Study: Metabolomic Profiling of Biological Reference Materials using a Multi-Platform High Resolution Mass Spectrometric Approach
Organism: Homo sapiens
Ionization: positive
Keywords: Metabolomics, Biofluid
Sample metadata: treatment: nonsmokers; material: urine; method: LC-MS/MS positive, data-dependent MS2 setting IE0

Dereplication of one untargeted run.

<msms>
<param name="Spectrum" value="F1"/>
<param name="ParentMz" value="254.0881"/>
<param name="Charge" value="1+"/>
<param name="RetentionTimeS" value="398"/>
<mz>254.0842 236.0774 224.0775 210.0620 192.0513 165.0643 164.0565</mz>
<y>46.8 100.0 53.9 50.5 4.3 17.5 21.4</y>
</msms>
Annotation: Likely formula C9H11N5O4 ([M+H]+, ion C9H12N5O4+). (p = 0.98).
Peak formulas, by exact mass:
- 236.0774 C9H10N5O3+ (loss of H2O)
- 224.0775 C8H10N5O3+ (loss of CH2O)
- 210.0620 C7H8N5O3+ (loss of C2H4O)
- 192.0513 C7H6N5O2+ (loss of C2H6O2)
- 165.0643 C6H7N5O+•
- 164.0565 C6H6N5O+ (loss of C3H6O3)
Candidates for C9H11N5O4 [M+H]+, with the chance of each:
- Hydroxysepiapterin, Nc1nc(=O)c2c([nH]1)NCC(C(=O)C(O)CO)=N2 0.36
- 2-amino-6-(1,1,2-trihydroxypropyl)-3H-pteridin-4-one, CC(O)C(O)(O)c1cnc2nc(N)[nH]c(=O)c2n1 0.03
- none of these 0.61

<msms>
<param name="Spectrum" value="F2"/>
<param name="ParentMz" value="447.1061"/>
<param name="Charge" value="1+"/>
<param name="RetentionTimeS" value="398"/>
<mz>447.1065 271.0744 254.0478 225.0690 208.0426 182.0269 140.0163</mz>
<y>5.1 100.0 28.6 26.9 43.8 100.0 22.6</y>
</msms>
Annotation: Likely formula C17H22N2O10S ([M+H]+, ion C17H23N2O10S+). (p = 0.94).
Peak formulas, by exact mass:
- 447.1065 precursor
- 271.0744 C11H15N2O4S+
- 254.0478 C11H12NO4S+
- 225.0690 C10H13N2O2S+
- 208.0426 C10H10NO2S+
- 182.0269 C8H8NO2S+
- 140.0163 C6H6NOS+
Candidates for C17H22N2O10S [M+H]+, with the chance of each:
- CC(=O)Nc1ccc(OC2OC(C(=O)O)C(O)C(O)C2O)c(SCC(N)C(=O)O)c1 (in silico) 0.09
- CC(=O)Nc1ccc(O)c(SCC(N)C(=O)OC2OC(C(=O)O)C(O)C(O)C2O)c1 (in silico) 0.03
- none of these 0.88

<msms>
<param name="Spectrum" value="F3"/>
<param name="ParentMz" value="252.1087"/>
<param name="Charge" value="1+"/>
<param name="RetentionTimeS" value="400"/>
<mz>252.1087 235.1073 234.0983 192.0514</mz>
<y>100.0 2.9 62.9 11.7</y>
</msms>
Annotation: Tentative composition C10H14N5O3+. (p = 0.73).
Peak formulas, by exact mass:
- 252.1087 precursor
- 234.0983 C10H12N5O2+ (loss of H2O)
- 192.0514 C7H6N5O2+ (loss of C3H8O)
Candidates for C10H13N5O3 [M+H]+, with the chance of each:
- CCC(O)c1nc2c(=O)[nH]c(N)nc2n(C)c1=O 0.13
- 2-amino-6-[(1S,2R)-1,2-dihydroxybutyl]-3H-pteridin-4-one, CCC(O)C(O)c1cnc2nc(N)[nH]c(=O)c2n1 0.04
- O=C(O)CCCCNc1nc2nc[nH]c2c(=O)[nH]1 (in silico) 0.03
- none of these 0.80

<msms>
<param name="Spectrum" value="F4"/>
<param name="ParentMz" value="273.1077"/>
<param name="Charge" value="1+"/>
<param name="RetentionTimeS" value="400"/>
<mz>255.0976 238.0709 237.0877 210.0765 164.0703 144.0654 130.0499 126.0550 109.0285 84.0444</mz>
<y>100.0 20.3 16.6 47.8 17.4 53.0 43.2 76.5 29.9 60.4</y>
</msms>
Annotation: Likely formula C11H16N2O6 ([M+H]+, ion C11H17N2O6+). (p = 0.84).
Peak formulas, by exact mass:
- 255.0976 C11H15N2O5+ (loss of H2O)
- 238.0709 C11H12NO5+ (loss of H2O + NH3)
- 237.0877 C11H13N2O4+ (loss of 2 H2O)
- 210.0765 C10H12NO4+ (loss of CH5NO2)
- 164.0703 C9H10NO2+
- 144.0654 C6H10NO3+
- 130.0499 C5H8NO3+
- 126.0550 C6H8NO2+
- 109.0285 C6H5O2+
- 84.0444 C4H6NO+

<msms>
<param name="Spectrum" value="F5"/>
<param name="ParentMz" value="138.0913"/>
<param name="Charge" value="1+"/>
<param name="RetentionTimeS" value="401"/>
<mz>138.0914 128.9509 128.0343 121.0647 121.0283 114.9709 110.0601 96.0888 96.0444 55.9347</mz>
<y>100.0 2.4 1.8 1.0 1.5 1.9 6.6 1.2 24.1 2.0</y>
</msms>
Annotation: Likely formula C8H11NO ([M+H]+, ion C8H12NO+). (p = 0.98).
Peak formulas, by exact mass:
- 138.0914 precursor
- 121.0647 C8H9O+ (loss of NH3)
- 110.0601 C6H8NO+ (loss of C2H4)
- 96.0444 C5H6NO+ (loss of C3H6)

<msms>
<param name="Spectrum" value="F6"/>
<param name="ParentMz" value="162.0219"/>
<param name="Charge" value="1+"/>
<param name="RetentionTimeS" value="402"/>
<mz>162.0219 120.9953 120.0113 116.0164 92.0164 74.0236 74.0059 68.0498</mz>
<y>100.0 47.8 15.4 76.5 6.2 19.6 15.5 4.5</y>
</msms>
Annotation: Ion formula C5H8NO3S+; adduct and structure open. (p = 1.00).
Peak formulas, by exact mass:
- 162.0219 precursor
- 120.9953 C3H5O3S+ (loss of C2H3N)
- 120.0113 C3H6NO2S+ (loss of C2H2O)
- 116.0164 C4H6NOS+ (loss of CH2O2)
- 92.0164 C2H6NOS+ (loss of C3H2O2)
- 74.0236 C2H4NO2+ (loss of C3H4OS)
- 74.0059 C2H4NS+ (loss of C3H4O3)
- 68.0498 C4H6N+ (loss of CH2O3S)

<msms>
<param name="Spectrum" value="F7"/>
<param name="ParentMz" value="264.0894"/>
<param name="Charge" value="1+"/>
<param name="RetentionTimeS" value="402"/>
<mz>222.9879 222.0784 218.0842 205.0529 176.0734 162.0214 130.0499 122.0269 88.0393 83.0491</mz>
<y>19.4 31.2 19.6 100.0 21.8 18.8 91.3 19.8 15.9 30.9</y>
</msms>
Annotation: Likely formula C10H17NO5S ([M+H]+, ion C10H18NO5S+). (p = 0.96).
Peak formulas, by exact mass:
- 222.0784 C8H16NO4S+ (loss of C2H2O)
- 218.0842 C9H16NO3S+ (loss of CH2O2)
- 205.0529 C8H13O4S+ (loss of C2H5NO)
- 176.0734 C7H14NO2S+ (loss of C3H4O3)
- 162.0214 C5H8NO3S+
- 130.0499 C5H8NO3+
- 122.0269 C3H8NO2S+
- 88.0393 C3H6NO2+
- 83.0491 C5H7O+

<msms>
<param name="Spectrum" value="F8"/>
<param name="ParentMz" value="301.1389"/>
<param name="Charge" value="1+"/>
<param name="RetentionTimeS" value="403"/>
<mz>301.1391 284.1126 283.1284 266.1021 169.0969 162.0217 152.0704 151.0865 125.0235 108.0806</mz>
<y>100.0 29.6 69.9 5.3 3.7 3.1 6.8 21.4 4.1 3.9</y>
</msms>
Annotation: Likely formula C13H20N2O6 ([M+H]+, ion C13H21N2O6+). (p = 0.77).
Peak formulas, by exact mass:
- 301.1391 precursor
- 284.1126 C13H18NO6+ (loss of NH3)
- 283.1284 C13H19N2O5+ (loss of H2O)
- 266.1021 C13H16NO5+ (loss of H2O + NH3)
- 169.0969 C8H13N2O2+
- 152.0704 C8H10NO2+
- 151.0865 C8H11N2O+
- 125.0235 C6H5O3+
- 108.0806 C7H10N+

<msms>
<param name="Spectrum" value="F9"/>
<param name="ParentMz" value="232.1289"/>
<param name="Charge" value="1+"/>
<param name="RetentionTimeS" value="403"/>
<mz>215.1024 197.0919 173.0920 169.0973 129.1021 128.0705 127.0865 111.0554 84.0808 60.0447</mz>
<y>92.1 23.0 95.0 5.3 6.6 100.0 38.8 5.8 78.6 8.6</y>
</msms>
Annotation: Ion formula C9H18N3O4+; adduct and structure open. (p = 1.00).
Peak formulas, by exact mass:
- 215.1024 C9H15N2O4+ (loss of NH3)
- 197.0919 C9H13N2O3+ (loss of H2O + NH3)
- 173.0920 C7H13N2O3+ (loss of C2H5NO)
- 169.0973 C8H13N2O2+ (loss of CH5NO2)
- 129.1021 C6H13N2O+
- 128.0705 C6H10NO2+
- 127.0865 C6H11N2O+
- 111.0554 C5H7N2O+
- 84.0808 C5H10N+
- 60.0447 C2H6NO+

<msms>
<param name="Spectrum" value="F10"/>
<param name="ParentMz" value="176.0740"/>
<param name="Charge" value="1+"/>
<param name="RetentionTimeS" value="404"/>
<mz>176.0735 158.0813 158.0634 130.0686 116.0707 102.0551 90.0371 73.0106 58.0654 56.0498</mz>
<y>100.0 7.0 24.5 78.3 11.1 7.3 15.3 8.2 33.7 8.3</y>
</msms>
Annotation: Ion formula C7H14NO2S+; adduct and structure open. (p = 1.00).
Peak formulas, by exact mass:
- 176.0735 precursor
- 158.0634 C7H12NOS+ (loss of H2O)
- 130.0686 C6H12NS+ (loss of CH2O2)
- 116.0707 C5H10NO2+ (loss of C2H4S)
- 102.0551 C4H8NO2+ (loss of C3H6S)
- 90.0371 C3H8NS+ (loss of C4H6O2)
- 73.0106 C3H5S+
- 58.0654 C3H8N+
- 56.0498 C3H6N+

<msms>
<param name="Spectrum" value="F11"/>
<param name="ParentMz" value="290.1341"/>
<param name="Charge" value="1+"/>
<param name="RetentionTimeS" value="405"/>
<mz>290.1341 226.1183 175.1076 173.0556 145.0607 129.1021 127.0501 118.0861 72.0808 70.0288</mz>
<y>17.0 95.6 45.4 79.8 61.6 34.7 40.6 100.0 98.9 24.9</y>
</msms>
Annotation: Likely formula C11H19N3O6 ([M+H]+, ion C11H20N3O6+). (p = 0.99).
Peak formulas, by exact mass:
- 290.1341 precursor
- 226.1183 C10H16N3O3+ (loss of CH2O2 + H2O)
- 175.1076 C7H15N2O3+
- 173.0556 C6H9N2O4+
- 145.0607 C5H9N2O3+
- 129.1021 C6H13N2O+
- 127.0501 C5H7N2O2+
- 118.0861 C5H12NO2+
- 72.0808 C4H10N+
- 70.0288 C3H4NO+
Candidates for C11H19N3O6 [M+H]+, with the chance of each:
- Asp-Gly-Val, CC(C)C(NC(=O)CNC(=O)C(N)CC(=O)O)C(=O)O 0.14
- CC(C)C(NC(=O)CNC(=O)CC(N)C(=O)O)C(=O)O (in silico) 0.04
- none of these 0.82

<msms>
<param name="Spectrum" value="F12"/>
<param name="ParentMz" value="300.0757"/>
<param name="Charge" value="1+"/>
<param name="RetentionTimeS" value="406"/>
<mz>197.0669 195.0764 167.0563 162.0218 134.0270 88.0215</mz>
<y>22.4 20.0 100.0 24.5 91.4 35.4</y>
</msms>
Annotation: Tentative composition C10H14N5O4S+. (p = 0.54).
Peak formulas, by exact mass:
- 197.0669 C7H9N4O3+
- 195.0764 C9H11N2O3+
- 167.0563 C6H7N4O2+
- 162.0218 C5H8NO3S+
- 134.0270 C4H8NO2S+
- 88.0215 C3H6NS+

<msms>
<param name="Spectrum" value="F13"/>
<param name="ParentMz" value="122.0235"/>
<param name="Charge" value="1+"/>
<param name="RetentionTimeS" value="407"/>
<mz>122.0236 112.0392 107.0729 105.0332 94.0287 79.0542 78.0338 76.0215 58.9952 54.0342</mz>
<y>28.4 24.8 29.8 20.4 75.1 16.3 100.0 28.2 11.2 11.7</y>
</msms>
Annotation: Ion formula C6H4NO2+; adduct and structure open. (p = 1.00).
Peak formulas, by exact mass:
- 122.0236 precursor
- 94.0287 C5H4NO+ (loss of CO)
- 78.0338 C5H4N+ (loss of CO2)
Candidates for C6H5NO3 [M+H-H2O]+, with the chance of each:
- 4-Hydroxynicotinic acid, O=C(O)c1c[nH]ccc1=O 0.10
- none of these 0.90

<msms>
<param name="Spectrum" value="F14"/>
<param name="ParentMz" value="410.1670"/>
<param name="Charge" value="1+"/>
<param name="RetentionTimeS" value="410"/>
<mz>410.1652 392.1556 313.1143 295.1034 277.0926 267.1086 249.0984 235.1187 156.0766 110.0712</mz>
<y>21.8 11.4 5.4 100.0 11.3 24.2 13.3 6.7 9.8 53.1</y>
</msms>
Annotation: Likely formula C17H23N5O7 ([M+H]+, ion C17H24N5O7+). (p = 0.99).
Peak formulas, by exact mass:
- 410.1652 precursor
- 392.1556 C17H22N5O6+ (loss of H2O)
- 313.1143 C12H17N4O6+ (loss of C5H7NO)
- 295.1034 C12H15N4O5+
- 277.0926 C12H13N4O4+
- 267.1086 C11H15N4O4+
- 249.0984 C11H13N4O3+
- 235.1187 C11H15N4O2+
- 156.0766 C6H10N3O2+
- 110.0712 C5H8N3+
Candidates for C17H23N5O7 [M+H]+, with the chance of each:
- CC(=O)NC(CC(=O)O)C(=O)NC(Cc1cnc[nH]1)C(=O)N1CCCC1C(=O)O (in silico) 0.22
- none of these 0.78

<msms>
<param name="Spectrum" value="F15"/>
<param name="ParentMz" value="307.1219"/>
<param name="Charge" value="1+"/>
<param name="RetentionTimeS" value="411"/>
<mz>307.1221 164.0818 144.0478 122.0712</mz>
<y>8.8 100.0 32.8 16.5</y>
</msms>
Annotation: Likely formula C14H19N4O2S ([M]+, ion C14H19N4O2S+). (p = 0.99).
Peak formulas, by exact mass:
- 307.1221 precursor
- 164.0818 C8H10N3O+
- 144.0478 C6H10NOS+
- 122.0712 C6H8N3+
Candidates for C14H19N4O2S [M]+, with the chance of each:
- CC(=O)Nc1nc(C)ncc1C[n+]1csc(CCO)c1C (in silico) 0.20
- CC(=O)OCCc1sc[n+](Cc2cnc(C)nc2N)c1C 0.09
- CC(=O)Nc1ccc(C[n+]2csc(CCO)c2C)c(N)n1 0.03
- none of these 0.68

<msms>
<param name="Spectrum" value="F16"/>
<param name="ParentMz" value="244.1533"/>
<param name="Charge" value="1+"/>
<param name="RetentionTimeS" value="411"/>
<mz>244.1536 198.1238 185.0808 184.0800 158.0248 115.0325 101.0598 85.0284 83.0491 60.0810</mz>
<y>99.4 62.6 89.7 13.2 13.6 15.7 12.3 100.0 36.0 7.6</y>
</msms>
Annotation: Level 3: CAR 5:1 | C12H21NO4 | [M+H]+.
Peak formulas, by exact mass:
- 244.1536 precursor
- 185.0808 C9H13O4+ (loss of C3H9N)
- 101.0598 C5H9O2+
- 85.0284 C4H5O2+
- 83.0491 C5H7O+
- 60.0810 C3H10N+

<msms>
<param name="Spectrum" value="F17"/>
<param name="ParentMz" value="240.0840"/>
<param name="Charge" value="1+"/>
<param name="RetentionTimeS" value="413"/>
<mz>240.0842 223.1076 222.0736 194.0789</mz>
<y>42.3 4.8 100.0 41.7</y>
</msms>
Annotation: Likely formula C9H15NO5 ([M+Na]+, ion C9H15NNaO5+). This ion alone may not settle the call. (p = 0.91).
Peak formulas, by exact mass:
- 240.0842 precursor
- 222.0736 C9H13NNaO4+ (loss of H2O)
- 194.0789 C8H13NNaO3+ (loss of CH2O2)

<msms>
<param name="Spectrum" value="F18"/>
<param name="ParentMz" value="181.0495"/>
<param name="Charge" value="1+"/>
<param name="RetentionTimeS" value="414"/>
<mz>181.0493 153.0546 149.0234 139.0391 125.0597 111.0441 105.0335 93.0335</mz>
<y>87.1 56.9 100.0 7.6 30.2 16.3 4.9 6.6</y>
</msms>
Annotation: Ion formula C9H9O4+; adduct and structure open. Likely class: Phenols. (p = 0.99).
Peak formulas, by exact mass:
- 181.0493 precursor
- 153.0546 C8H9O3+ (loss of CO)
- 149.0234 C8H5O3+ (loss of CH4O)
- 139.0391 C7H7O3+ (loss of C2H2O)
- 125.0597 C7H9O2+ (loss of C2O2)
- 111.0441 C6H7O2+ (loss of C3H2O2)
- 105.0335 C7H5O+ (loss of C2H4O3)
- 93.0335 C6H5O+ (loss of C3H4O3)
Candidates, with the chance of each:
- Vanillylmandelic acid, COc1cc(C(O)C(=O)O)ccc1O as [M+H-H2O]+ 0.30
- 4-hydroxy-5-methoxyphthalaldehyde, COc1cc(C=O)c(C=O)cc1O as [M+H]+ 0.05
- 4-Hydroxy-5-methoxyisophthalaldehyde, COc1cc(C=O)cc(C=O)c1O as [M+H]+ 0.05
- none of these 0.60

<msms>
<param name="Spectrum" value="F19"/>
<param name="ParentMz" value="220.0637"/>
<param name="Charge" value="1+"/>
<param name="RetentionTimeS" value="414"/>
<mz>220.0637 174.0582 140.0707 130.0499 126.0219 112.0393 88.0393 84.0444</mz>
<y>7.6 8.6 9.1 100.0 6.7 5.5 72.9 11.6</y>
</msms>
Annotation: Ion formula C8H14NO4S+; adduct and structure open. (p = 1.00).
Peak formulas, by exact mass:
- 220.0637 precursor
- 174.0582 C7H12NO2S+ (loss of CH2O2)
- 140.0707 C7H10NO2+ (loss of CH4O2S)
- 130.0499 C5H8NO3+ (loss of C3H6OS)
- 126.0219 C2H8NO3S+ (loss of C6H6O)
- 112.0393 C5H6NO2+
- 88.0393 C3H6NO2+
- 84.0444 C4H6NO+

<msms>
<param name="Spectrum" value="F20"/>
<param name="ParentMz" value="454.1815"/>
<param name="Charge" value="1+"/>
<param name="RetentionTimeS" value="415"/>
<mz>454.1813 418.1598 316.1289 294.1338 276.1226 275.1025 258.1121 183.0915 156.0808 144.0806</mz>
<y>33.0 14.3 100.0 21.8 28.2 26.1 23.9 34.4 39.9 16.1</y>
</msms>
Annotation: Likely formula C20H27N3O9 ([M+H]+, ion C20H28N3O9+). (p = 0.98).
Peak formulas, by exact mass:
- 454.1813 precursor
- 418.1598 C20H24N3O7+ (loss of 2 H2O)
- 316.1289 C16H18N3O4+
- 294.1338 C15H20NO5+
- 276.1226 C15H18NO4+
- 275.1025 C14H15N2O4+
- 258.1121 C15H16NO3+
- 183.0915 C12H11N2+
- 156.0808 C11H10N+
- 144.0806 C10H10N+
